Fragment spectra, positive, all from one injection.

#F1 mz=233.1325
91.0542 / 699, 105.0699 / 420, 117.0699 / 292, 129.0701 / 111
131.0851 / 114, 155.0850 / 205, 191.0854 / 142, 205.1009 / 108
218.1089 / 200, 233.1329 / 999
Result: Composition C18H17+; not identified further. Estimated probability 1.00. RT 266 s.
Fragment ions: 91.0542 C7H7+; 105.0699 C8H9+; 117.0699 C9H9+; 129.0701 C10H9+; 131.0851 C10H11+; 155.0850 C12H11+ (C6H6 lost); 191.0854 C15H11+ (C3H6 lost); 205.1009 C16H13+ (C2H4 lost); 218.1089 C17H14+•; 233.1329 C18H17+ precursor

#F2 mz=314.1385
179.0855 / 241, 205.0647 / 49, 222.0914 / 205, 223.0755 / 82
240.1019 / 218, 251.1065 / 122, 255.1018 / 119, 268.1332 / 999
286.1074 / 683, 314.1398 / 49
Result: C18H20NO4+; most likely C18H19NO4 as [M+H]+. No structure assigned. Class: Carboxylic acids and derivatives. Estimated probability 0.94. RT 229 s.
Fragment ions: 179.0855 C14H11+; 205.0647 C15H9O+; 222.0914 C15H12NO+ (C3H8O3 lost); 223.0755 C15H11O2+ (C3H9NO2 lost); 240.1019 C15H14NO2+ (C3H6O2 lost); 251.1065 C17H15O2+ (CH5NO2 lost); 255.1018 C16H15O3+ (C2H5NO lost); 268.1332 C17H18NO2+ (CH2O2 lost); 286.1074 C16H16NO4+ (C2H4 lost); 314.1398 C18H20NO4+ precursor

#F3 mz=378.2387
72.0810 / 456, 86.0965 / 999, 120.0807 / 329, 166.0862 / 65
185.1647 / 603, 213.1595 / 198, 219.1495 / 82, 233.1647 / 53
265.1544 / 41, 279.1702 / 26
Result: C20H32N3O4+; most likely C20H31N3O4 as [M+H]+. No structure assigned. Class: Polypeptides. Estimated probability 1.00. RT 184 s.
Structure candidates for C20H31N3O4 [M+H]+, most likely first: Ile-Val-Phe, CCC(C)C(N)C(=O)NC(C(=O)NC(Cc1ccccc1)C(=O)O)C(C)C, p=0.44; Leu-Val-Phe, CC(C)CC(N)C(=O)NC(C(=O)NC(Cc1ccccc1)C(=O)O)C(C)C, p=0.04; Val-Ile-Phe, CCC(C)C(NC(=O)C(N)C(C)C)C(=O)NC(Cc1ccccc1)C(=O)O, p=0.03; none of these, p=0.49
Fragment ions: 72.0810 C4H10N+; 86.0965 C5H12N+; 120.0807 C8H10N+; 166.0862 C9H12NO2+; 185.1647 C10H21N2O+; 213.1595 C11H21N2O2+; 219.1495 C13H19N2O+; 233.1647 C14H21N2O+; 265.1544 C14H21N2O3+

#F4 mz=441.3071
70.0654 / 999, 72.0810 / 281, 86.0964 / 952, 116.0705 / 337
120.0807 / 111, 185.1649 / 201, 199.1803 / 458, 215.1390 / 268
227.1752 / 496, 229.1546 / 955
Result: C22H41N4O5+; most likely C22H40N4O5 as [M+H]+. No structure assigned. Class: Polypeptides. Estimated probability 0.98. RT 179 s.
Fragment ions: 70.0654 C4H8N+; 72.0810 C4H10N+; 86.0964 C5H12N+; 116.0705 C5H10NO2+; 120.0807 C8H10N+; 185.1649 C10H21N2O+; 199.1803 C11H23N2O+; 215.1390 C10H19N2O3+; 227.1752 C12H23N2O2+; 229.1546 C11H21N2O3+

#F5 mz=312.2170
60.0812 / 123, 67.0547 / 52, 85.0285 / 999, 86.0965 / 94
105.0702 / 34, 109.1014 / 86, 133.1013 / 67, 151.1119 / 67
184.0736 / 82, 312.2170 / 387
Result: CAR 10:2, C17H29NO4, [M+H]+; acylcarnitine by its class-specific fragments. RT 243 s.
Fragment ions: 60.0812 C3H10N+; 67.0547 C5H7+; 85.0285 C4H5O2+; 86.0965 C5H12N+; 109.1014 C8H13+; 133.1013 C10H13+; 151.1119 C10H15O+; 312.2170 C17H30NO4+ precursor

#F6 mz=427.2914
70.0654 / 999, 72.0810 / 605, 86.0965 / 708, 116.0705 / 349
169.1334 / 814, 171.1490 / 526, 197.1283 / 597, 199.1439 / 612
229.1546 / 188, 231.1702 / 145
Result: C21H39N4O5+; most likely C21H38N4O5 as [M+H]+. No structure assigned. Estimated probability 0.95. RT 170 s.
Structure candidates for C21H38N4O5 [M+H]+, most likely first: CC(C)CC(N)C(=O)NC(C(=O)NC(C(=O)N1CCCC1C(=O)O)C(C)C)C(C)C (in silico), p=0.05; CCC(C)C(N)C(=O)NC(C(=O)NC(C(=O)N1CCCC1C(=O)O)C(C)C)C(C)C (in silico), p=0.05; none of these, p=0.90
Fragment ions: 70.0654 C4H8N+; 72.0810 C4H10N+; 86.0965 C5H12N+; 116.0705 C5H10NO2+; 169.1334 C9H17N2O+; 171.1490 C9H19N2O+; 197.1283 C10H17N2O2+; 199.1439 C10H19N2O2+; 229.1546 C11H21N2O3+; 231.1702 C11H23N2O3+

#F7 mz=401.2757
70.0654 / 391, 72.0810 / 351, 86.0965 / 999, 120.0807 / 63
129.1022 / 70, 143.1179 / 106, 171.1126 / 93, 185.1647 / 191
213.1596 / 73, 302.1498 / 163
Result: C19H37N4O5+; most likely C19H36N4O5 as [M+H]+. No structure assigned. Estimated probability 0.98. RT 176 s.
Fragment ions: 70.0654 C4H8N+; 72.0810 C4H10N+; 86.0965 C5H12N+; 120.0807 C8H10N+; 129.1022 C6H13N2O+; 143.1179 C7H15N2O+; 171.1126 C8H15N2O2+; 185.1647 C10H21N2O+; 213.1596 C11H21N2O2+

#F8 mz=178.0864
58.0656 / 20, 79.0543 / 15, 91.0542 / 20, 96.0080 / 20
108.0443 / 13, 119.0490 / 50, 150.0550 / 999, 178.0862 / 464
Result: Composition C10H12NO2+; not identified further. Estimated probability 0.99. RT 250 s.
Fragment ions: 119.0490 C8H7O+ (C2H5NO lost); 150.0550 C8H8NO2+ (C2H4 lost); 178.0862 C10H12NO2+ precursor

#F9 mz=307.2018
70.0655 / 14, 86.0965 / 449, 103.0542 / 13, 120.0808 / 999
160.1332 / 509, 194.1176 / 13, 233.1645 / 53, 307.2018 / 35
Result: C17H27N2O3+; most likely C17H26N2O3 as [M+H]+. No structure assigned. Estimated probability 0.99. RT 224 s.
Structure candidates for C17H26N2O3 [M+H]+, most likely first: CCOC(=O)C(CC(C)C)NC(=O)C(N)Cc1ccccc1 (in silico), p=0.20; none of these, p=0.80
Fragment ions: 86.0965 C5H12N+; 120.0808 C8H10N+; 160.1332 C8H18NO2+; 233.1645 C14H21N2O+ (C3H6O2 lost); 307.2018 C17H27N2O3+ precursor

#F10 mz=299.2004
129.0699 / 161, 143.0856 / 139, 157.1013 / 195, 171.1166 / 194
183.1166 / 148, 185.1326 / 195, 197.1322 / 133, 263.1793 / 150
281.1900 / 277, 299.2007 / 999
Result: Composition C20H27O2+; not identified further. Estimated probability 1.00. RT 265 s.
Fragment ions: 129.0699 C10H9+; 143.0856 C11H11+; 157.1013 C12H13+; 171.1166 C13H15+; 183.1166 C14H15+; 185.1326 C14H17+; 197.1322 C15H17+; 263.1793 C20H23+ (2 H2O lost); 281.1900 C20H25O+ (H2O lost); 299.2007 C20H27O2+ precursor

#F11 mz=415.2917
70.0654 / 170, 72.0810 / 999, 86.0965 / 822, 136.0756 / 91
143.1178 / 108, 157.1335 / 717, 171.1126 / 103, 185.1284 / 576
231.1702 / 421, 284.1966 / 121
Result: C20H39N4O5+; most likely C20H38N4O5 as [M+H]+. No structure assigned. Class: Polypeptides. Estimated probability 0.98. RT 184 s.
Structure candidates for C20H38N4O5 [M+H]+, most likely first: CCC(C)C(NC(=O)C(NC(=O)C(NC(=O)C(C)N)C(C)CC)C(C)C)C(=O)O (in silico), p=0.07; CCC(C)C(NC(=O)C(C)N)C(=O)NC(C(=O)NC(CC(C)C)C(=O)O)C(C)C (in silico), p=0.03; none of these, p=0.90
Fragment ions: 70.0654 C4H8N+; 72.0810 C4H10N+; 86.0965 C5H12N+; 136.0756 C8H10NO+; 143.1178 C7H15N2O+; 157.1335 C8H17N2O+; 171.1126 C8H15N2O2+; 185.1284 C9H17N2O2+; 231.1702 C11H23N2O3+; 284.1966 C14H26N3O3+

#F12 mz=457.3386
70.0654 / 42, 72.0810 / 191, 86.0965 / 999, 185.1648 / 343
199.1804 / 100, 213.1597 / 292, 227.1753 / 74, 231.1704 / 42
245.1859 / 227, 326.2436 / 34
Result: C23H45N4O5+; most likely C23H44N4O5 as [M+H]+. No structure assigned. Estimated probability 1.00. RT 204 s.
Fragment ions: 70.0654 C4H8N+; 72.0810 C4H10N+; 86.0965 C5H12N+; 185.1648 C10H21N2O+; 199.1804 C11H23N2O+; 213.1597 C11H21N2O2+; 227.1753 C12H23N2O2+; 231.1704 C11H23N2O3+; 245.1859 C12H25N2O3+

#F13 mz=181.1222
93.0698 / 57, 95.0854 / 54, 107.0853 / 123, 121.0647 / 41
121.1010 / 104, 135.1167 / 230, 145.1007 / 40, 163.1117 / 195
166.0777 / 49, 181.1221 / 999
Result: Dihydroactinidiolide, C11H16O2, [M+H]+, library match (level 2). SMILES C1CCC(C)(C)C2=CC(=O)OC12C. RT 267 s.
Fragment ions: 93.0698 C7H9+ (C4H8O2 lost); 95.0854 C7H11+ (C4H6O2 lost); 107.0853 C8H11+ (C3H6O2 lost); 121.0647 C8H9O+ (C3H8O lost); 121.1010 C9H13+ (C2H4O2 lost); 135.1167 C10H15+ (CH2O2 lost); 145.1007 C11H13+ (2 H2O lost); 163.1117 C11H15O+ (H2O lost); 181.1221 C11H17O2+ precursor

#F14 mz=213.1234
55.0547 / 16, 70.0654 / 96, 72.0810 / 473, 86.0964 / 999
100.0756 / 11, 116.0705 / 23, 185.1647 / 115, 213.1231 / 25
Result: C10H17N2O3+; most likely C10H16N2O3 as [M+H]+. No structure assigned. Estimated probability 0.74. RT 177 s.
Structure candidates for C10H16N2O3 [M+H]+, most likely first: Pro-Pro, O=C(O)C1CCCN1C(=O)C1CCCN1, p=0.36; none of these, p=0.64
Fragment ions: 70.0654 C4H8N+; 72.0810 C4H10N+; 86.0964 C5H12N+; 213.1231 C10H17N2O3+ precursor

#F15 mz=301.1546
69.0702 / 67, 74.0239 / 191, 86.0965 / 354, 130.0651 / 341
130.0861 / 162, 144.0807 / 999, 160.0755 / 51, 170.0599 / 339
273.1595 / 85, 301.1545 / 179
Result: Composition C17H21N2O3+; not identified further. Estimated probability 0.99. RT 169 s.
Fragment ions: 69.0702 C5H9+; 74.0239 C2H4NO2+; 86.0965 C5H12N+; 130.0651 C9H8N+; 130.0861 C6H12NO2+; 144.0807 C10H10N+; 160.0755 C10H10NO+; 170.0599 C11H8NO+; 273.1595 C16H21N2O2+ (CO lost); 301.1545 C17H21N2O3+ precursor

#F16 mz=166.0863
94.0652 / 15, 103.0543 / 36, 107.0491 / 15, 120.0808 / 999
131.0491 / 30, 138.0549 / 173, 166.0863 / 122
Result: C9H12NO2+; most likely C9H11NO2 as [M+H]+. No structure assigned. Estimated probability 0.99. RT 204 s.
Structure candidates for C9H11NO2 [M+H]+, most likely first: Phenylalanine, NC(Cc1ccccc1)C(=O)O, p=0.38; none of these, p=0.62
Fragment ions: 120.0808 C8H10N+ (CH2O2 lost); 138.0549 C7H8NO2+ (C2H4 lost); 166.0863 C9H12NO2+ precursor

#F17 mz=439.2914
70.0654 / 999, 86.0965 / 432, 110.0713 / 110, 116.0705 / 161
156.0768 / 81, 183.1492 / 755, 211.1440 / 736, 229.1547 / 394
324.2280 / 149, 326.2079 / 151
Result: C22H39N4O5+; most likely C22H38N4O5 as [M+H]+. No structure assigned. Estimated probability 0.98. RT 180 s.
Structure candidates for C22H38N4O5 [M+H]+, most likely first: CC(C)CC(N)C(=O)N1CCCC1C(=O)N1CCCC1C(=O)NC(CC(C)C)C(=O)O, p=0.04; CCC(C)C(NC(=O)C1CCCN1C(=O)C1CCCN1C(=O)C(N)CC(C)C)C(=O)O (in silico), p=0.04; CCC(C)C(N)C(=O)N1CCCC1C(=O)N1CCCC1C(=O)NC(C(=O)O)C(C)CC (in silico), p=0.03; CCC(C)C(N)C(=O)N1CCCC1C(=O)N1CCCC1C(=O)NC(CC(C)C)C(=O)O (in silico), p=0.03; none of these, p=0.86
Fragment ions: 70.0654 C4H8N+; 86.0965 C5H12N+; 110.0713 C5H8N3+; 116.0705 C5H10NO2+; 156.0768 C6H10N3O2+; 183.1492 C10H19N2O+; 211.1440 C11H19N2O2+; 229.1547 C11H21N2O3+; 324.2280 C17H30N3O3+; 326.2079 C16H28N3O4+

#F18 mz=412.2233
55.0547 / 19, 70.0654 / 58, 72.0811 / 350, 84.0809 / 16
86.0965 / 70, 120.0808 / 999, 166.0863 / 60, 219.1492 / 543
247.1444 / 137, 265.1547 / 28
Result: C23H30N3O4+; most likely C23H29N3O4 as [M+H]+. No structure assigned. Estimated probability 1.00. RT 205 s.
Structure candidates for C23H29N3O4 [M+H]+, most likely first: Val-Phe-Phe, CC(C)C(N)C(=O)NC(Cc1ccccc1)C(=O)NC(Cc1ccccc1)C(=O)O, p=0.30; Phe-Val-Phe, CC(C)C(NC(=O)C(N)Cc1ccccc1)C(=O)NC(Cc1ccccc1)C(=O)O, p=0.04; none of these, p=0.66
Fragment ions: 70.0654 C4H8N+; 72.0811 C4H10N+; 86.0965 C5H12N+; 120.0808 C8H10N+; 166.0863 C9H12NO2+; 219.1492 C13H19N2O+; 247.1444 C14H19N2O2+

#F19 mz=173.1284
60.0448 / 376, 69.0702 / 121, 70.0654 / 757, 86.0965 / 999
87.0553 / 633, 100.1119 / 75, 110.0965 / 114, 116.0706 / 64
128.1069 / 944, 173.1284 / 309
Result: Composition C8H17N2O2+; not identified further. Estimated probability 1.00. RT 175 s.
Fragment ions: 60.0448 C2H6NO+; 69.0702 C5H9+; 70.0654 C4H8N+; 86.0965 C5H12N+ (C3H5NO2 lost); 87.0553 C3H7N2O+ (C5H10O lost); 100.1119 C6H14N+ (C2H3NO2 lost); 110.0965 C7H12N+ (CH5NO2 lost); 116.0706 C5H10NO2+ (C3H7N lost); 128.1069 C7H14NO+ (CH3NO lost); 173.1284 C8H17N2O2+ precursor

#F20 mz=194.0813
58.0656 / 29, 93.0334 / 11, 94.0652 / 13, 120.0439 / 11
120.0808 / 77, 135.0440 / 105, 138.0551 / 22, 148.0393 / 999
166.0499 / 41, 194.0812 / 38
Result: C10H12NO3+; most likely C10H11NO3 as [M+H]+. No structure assigned. Estimated probability 0.87. RT 223 s.
Fragment ions: 120.0808 C8H10N+ (C2H2O3 lost); 135.0440 C8H7O2+ (C2H5NO lost); 148.0393 C8H6NO2+ (C2H6O lost); 166.0499 C8H8NO3+ (C2H4 lost); 194.0812 C10H12NO3+ precursor

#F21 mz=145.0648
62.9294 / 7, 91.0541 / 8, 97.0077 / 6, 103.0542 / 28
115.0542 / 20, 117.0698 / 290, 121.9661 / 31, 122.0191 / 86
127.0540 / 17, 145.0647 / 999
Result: Composition C10H9O+; not identified further. Estimated probability 1.00. RT 260 s.
Fragment ions: 103.0542 C8H7+ (C2H2O lost); 115.0542 C9H7+ (CH2O lost); 117.0698 C9H9+ (CO lost); 127.0540 C10H7+ (H2O lost); 145.0647 C10H9O+ precursor

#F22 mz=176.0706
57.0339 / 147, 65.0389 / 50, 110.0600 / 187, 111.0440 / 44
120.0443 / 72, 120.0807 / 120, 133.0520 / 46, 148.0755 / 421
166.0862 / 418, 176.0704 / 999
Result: Composition C10H10NO2+; not identified further. Estimated probability 1.00. RT 257 s.
Fragment ions: 57.0339 C3H5O+; 65.0389 C5H5+; 110.0600 C6H8NO+ (C4H2O lost); 111.0440 C6H7O2+ (C4H3N lost); 120.0443 C7H6NO+ (C3H4O lost); 120.0807 C8H10N+ (C2O2 lost); 133.0520 C8H7NO+•; 148.0755 C9H10NO+ (CO lost); 176.0704 C10H10NO2+ precursor

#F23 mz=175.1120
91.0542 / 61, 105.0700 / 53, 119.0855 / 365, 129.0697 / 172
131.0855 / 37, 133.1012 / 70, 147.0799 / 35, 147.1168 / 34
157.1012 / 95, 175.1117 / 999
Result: Composition C12H15O+; not identified further. Estimated probability 1.00. RT 235 s.
Fragment ions: 91.0542 C7H7+ (C5H8O lost); 105.0700 C8H9+ (C4H6O lost); 119.0855 C9H11+ (C3H4O lost); 129.0697 C10H9+ (C2H6O lost); 131.0855 C10H11+ (C2H4O lost); 133.1012 C10H13+ (C2H2O lost); 147.0799 C10H11O+ (C2H4 lost); 147.1168 C11H15+ (CO lost); 157.1012 C12H13+ (H2O lost); 175.1117 C12H15O+ precursor

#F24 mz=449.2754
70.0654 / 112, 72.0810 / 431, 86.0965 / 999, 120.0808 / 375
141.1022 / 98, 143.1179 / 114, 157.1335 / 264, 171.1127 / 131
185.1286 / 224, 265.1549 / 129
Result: C23H37N4O5+; most likely C23H36N4O5 as [M+H]+. No structure assigned. Estimated probability 0.96. RT 194 s.
Fragment ions: 70.0654 C4H8N+; 72.0810 C4H10N+; 86.0965 C5H12N+; 120.0808 C8H10N+; 141.1022 C7H13N2O+; 143.1179 C7H15N2O+; 157.1335 C8H17N2O+; 171.1127 C8H15N2O2+; 185.1286 C9H17N2O2+; 265.1549 C14H21N2O3+

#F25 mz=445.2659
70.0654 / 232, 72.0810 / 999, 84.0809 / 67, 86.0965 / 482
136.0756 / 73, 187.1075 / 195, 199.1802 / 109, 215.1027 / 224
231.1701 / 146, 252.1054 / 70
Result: C20H37N4O7+; most likely C20H36N4O7 as [M+H]+. No structure assigned. Estimated probability 0.95. RT 167 s.
Fragment ions: 70.0654 C4H8N+; 72.0810 C4H10N+; 84.0809 C5H10N+; 86.0965 C5H12N+; 136.0756 C8H10NO+; 187.1075 C8H15N2O3+; 199.1802 C11H23N2O+; 215.1027 C9H15N2O4+; 231.1701 C11H23N2O3+

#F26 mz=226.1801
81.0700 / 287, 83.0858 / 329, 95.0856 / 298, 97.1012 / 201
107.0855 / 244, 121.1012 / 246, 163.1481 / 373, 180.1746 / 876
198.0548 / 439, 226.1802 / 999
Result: Composition C13H24NO2+; not identified further. Estimated probability 1.00. RT 262 s.
Fragment ions: 81.0700 C6H9+; 83.0858 C6H11+; 95.0856 C7H11+; 97.1012 C7H13+; 107.0855 C8H11+; 121.1012 C9H13+; 163.1481 C12H19+ (CH5NO2 lost); 180.1746 C12H22N+ (CH2O2 lost); 226.1802 C13H24NO2+ precursor

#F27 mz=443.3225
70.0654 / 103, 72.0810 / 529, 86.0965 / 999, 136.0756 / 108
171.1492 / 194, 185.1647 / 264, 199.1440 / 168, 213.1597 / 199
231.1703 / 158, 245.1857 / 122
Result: C22H43N4O5+; most likely C22H42N4O5 as [M+H]+. No structure assigned. Class: Polypeptides. Estimated probability 0.98. RT 191 s.
Fragment ions: 70.0654 C4H8N+; 72.0810 C4H10N+; 86.0965 C5H12N+; 136.0756 C8H10NO+; 171.1492 C9H19N2O+; 185.1647 C10H21N2O+; 199.1440 C10H19N2O2+; 213.1597 C11H21N2O2+; 231.1703 C11H23N2O3+; 245.1857 C12H25N2O3+

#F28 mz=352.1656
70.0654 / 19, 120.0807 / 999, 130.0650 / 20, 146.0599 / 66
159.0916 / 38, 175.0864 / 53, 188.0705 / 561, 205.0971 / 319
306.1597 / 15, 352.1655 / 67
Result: Putatively H-phe-trp-oh (C20H21N3O3, [M+H]+): NC(Cc1ccccc1)C(=O)NC(Cc1c[nH]c2ccccc12)C(=O)O Regioisomers cannot be ruled out by MS2. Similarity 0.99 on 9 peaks. RT 184 s.
Fragment ions: 120.0807 C8H10N+ phenylalanine immonium; 130.0650 C9H8N+ indolylmethyl (quinolinium); 146.0599 C9H8NO+; 159.0916 C10H11N2+ tryptophan immonium; 175.0864 C10H11N2O+; 188.0705 C11H10NO2+ from *C(Cc1c[nH]c2ccccc12)C(=O)O; 205.0971 C11H13N2O2+ from *NC(Cc1c[nH]c2ccccc12)C(=O)O; 306.1597 C19H20N3O+ (CH2O2 lost); 352.1655 C20H22N3O3+ precursor

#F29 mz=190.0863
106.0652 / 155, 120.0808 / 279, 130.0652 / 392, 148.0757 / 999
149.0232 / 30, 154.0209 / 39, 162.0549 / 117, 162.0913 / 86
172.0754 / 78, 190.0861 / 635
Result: Composition C11H12NO2+; not identified further. Estimated probability 0.99. RT 230 s.
Structure candidates, most likely first: N1-(1-oxo-2,3-dihydro-1H-inden-5-yl)acetamide, CC(=O)Nc1ccc2c(c1)CCC2=O as [M+H]+, p=0.13; N-[4-[(E)-3-oxoprop-1-enyl]phenyl]acetamide, CC(=O)Nc1ccc(C=CC=O)cc1 as [M+H]+, p=0.09; 3-(4-acetamidophenyl)propanoic acid, CC(=O)Nc1ccc(CCC(=O)O)cc1 as [M+H-H2O]+, p=0.03; none of these, p=0.75
Fragment ions: 106.0652 C7H8N+ (C4H4O2 lost); 120.0808 C8H10N+ (C3H2O2 lost); 130.0652 C9H8N+ (C2H4O2 lost); 148.0757 C9H10NO+ (C2H2O lost); 162.0549 C9H8NO2+ (C2H4 lost); 162.0913 C10H12NO+ (CO lost); 172.0754 C11H10NO+ (H2O lost); 190.0861 C11H12NO2+ precursor

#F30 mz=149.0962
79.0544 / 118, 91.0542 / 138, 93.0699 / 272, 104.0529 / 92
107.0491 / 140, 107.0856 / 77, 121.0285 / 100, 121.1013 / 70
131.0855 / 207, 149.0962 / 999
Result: Composition C10H13O+; not identified further. Estimated probability 1.00. RT 239 s.
Fragment ions: 79.0544 C6H7+ (C4H6O lost); 91.0542 C7H7+ (C3H6O lost); 93.0699 C7H9+ (C3H4O lost); 107.0491 C7H7O+ (C3H6 lost); 107.0856 C8H11+ (C2H2O lost); 121.1013 C9H13+ (CO lost); 131.0855 C10H11+ (H2O lost); 149.0962 C10H13O+ precursor

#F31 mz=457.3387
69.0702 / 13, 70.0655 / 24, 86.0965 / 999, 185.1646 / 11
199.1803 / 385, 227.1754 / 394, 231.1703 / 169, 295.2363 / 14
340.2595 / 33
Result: C23H45N4O5+; most likely C23H44N4O5 as [M+H]+. No structure assigned. Estimated probability 0.99. RT 250 s.
Fragment ions: 86.0965 C5H12N+; 199.1803 C11H23N2O+; 227.1754 C12H23N2O2+; 231.1703 C11H23N2O3+

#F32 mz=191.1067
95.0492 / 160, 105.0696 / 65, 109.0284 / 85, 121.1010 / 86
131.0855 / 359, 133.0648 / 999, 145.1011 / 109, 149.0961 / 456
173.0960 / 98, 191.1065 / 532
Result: Composition C12H15O2+; not identified further. Estimated probability 1.00. RT 238 s.
Structure candidates for C12H16O3 [M+H-H2O]+, most likely first: CC(=O)CCCC=CC1CC=CC(=O)O1 (in silico), p=0.04; 1-[(2R,5S)-5-(furan-3-yl)-2-methyloxolan-2-yl]propan-2-one, CC(=O)CC1(C)CCC(c2ccoc2)O1, p=0.04; 2-[4-oxo-5-[(Z)-pent-2-enyl]cyclopent-2-en-1-yl]acetic acid, CCC=CCC1C(=O)C=CC1CC(=O)O, p=0.04; none of these, p=0.88
Fragment ions: 95.0492 C6H7O+ (C6H8O lost); 105.0696 C8H9+ (C4H6O2 lost); 109.0284 C6H5O2+ (C6H10 lost); 121.1010 C9H13+ (C3H2O2 lost); 131.0855 C10H11+ (C2H4O2 lost); 133.0648 C9H9O+ (C3H6O lost); 145.1011 C11H13+ (CH2O2 lost); 149.0961 C10H13O+ (C2H2O lost); 173.0960 C12H13O+ (H2O lost); 191.1065 C12H15O2+ precursor

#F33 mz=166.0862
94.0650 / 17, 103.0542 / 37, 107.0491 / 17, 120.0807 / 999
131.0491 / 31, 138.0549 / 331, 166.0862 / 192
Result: Composition C9H12NO2+; not identified further. Estimated probability 1.00. RT 172 s.
Fragment ions: 120.0807 C8H10N+ (CH2O2 lost); 138.0549 C7H8NO2+ (C2H4 lost); 166.0862 C9H12NO2+ precursor

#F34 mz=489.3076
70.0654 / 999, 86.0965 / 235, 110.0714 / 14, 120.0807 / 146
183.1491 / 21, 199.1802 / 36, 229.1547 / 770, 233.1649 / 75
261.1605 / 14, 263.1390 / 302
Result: Composition C26H41N4O5+; not identified further. Estimated probability 0.91. RT 206 s.
Fragment ions: 70.0654 C4H8N+; 86.0965 C5H12N+; 120.0807 C8H10N+; 229.1547 C11H21N2O3+; 233.1649 C14H21N2O+; 263.1390 C14H19N2O3+

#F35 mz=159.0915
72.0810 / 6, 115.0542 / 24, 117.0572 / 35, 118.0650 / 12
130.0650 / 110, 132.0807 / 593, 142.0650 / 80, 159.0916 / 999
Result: Composition C10H11N2+; not identified further. Estimated probability 1.00. RT 169 s.
Fragment ions: 115.0542 C9H7+ (CH4N2 lost); 130.0650 C9H8N+ (CH3N lost); 132.0807 C9H10N+ (HCN lost); 142.0650 C10H8N+ (NH3 lost); 159.0916 C10H11N2+ precursor

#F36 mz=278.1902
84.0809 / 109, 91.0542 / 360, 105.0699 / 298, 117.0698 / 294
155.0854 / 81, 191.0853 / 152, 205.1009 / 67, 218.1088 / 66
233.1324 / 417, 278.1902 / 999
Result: Neutral formula C20H23N ([M+H]+); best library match Amitriptyline, SMILES CN(C)CCC=C1c2ccccc2CCc2ccccc21. A positional isomer or stereoisomer could give the same spectrum. RT 265 s.
Fragment ions: 84.0809 C5H10N+; 91.0542 C7H7+ benzyl/tropylium; 105.0699 C8H9+; 117.0698 C9H9+; 155.0854 C12H11+; 191.0853 C15H11+ (C5H13N lost); 205.1009 C16H13+ from *C=C1c2ccccc2CCc2ccccc21; 218.1088 C17H14+•; 233.1324 C18H17+ (C2H7N lost); 278.1902 C20H24N+ precursor

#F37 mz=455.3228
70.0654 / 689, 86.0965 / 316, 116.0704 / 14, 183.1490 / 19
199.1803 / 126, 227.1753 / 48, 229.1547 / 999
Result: Composition C23H43N4O5+; not identified further. Class: Polypeptides. Estimated probability 1.00. RT 195 s.
Fragment ions: 70.0654 C4H8N+; 86.0965 C5H12N+; 199.1803 C11H23N2O+; 227.1753 C12H23N2O2+; 229.1547 C11H21N2O3+

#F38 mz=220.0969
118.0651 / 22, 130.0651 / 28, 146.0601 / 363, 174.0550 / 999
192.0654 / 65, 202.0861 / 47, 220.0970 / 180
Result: Composition C12H14NO3+; not identified further. Estimated probability 1.00. RT 241 s.
Fragment ions: 146.0601 C9H8NO+ (C3H6O2 lost); 174.0550 C10H8NO2+ (C2H6O lost); 192.0654 C10H10NO3+ (C2H4 lost); 202.0861 C12H12NO2+ (H2O lost); 220.0970 C12H14NO3+ precursor

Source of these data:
Source given for the study: environmental samples
Instrument: Q Exactive
Preparation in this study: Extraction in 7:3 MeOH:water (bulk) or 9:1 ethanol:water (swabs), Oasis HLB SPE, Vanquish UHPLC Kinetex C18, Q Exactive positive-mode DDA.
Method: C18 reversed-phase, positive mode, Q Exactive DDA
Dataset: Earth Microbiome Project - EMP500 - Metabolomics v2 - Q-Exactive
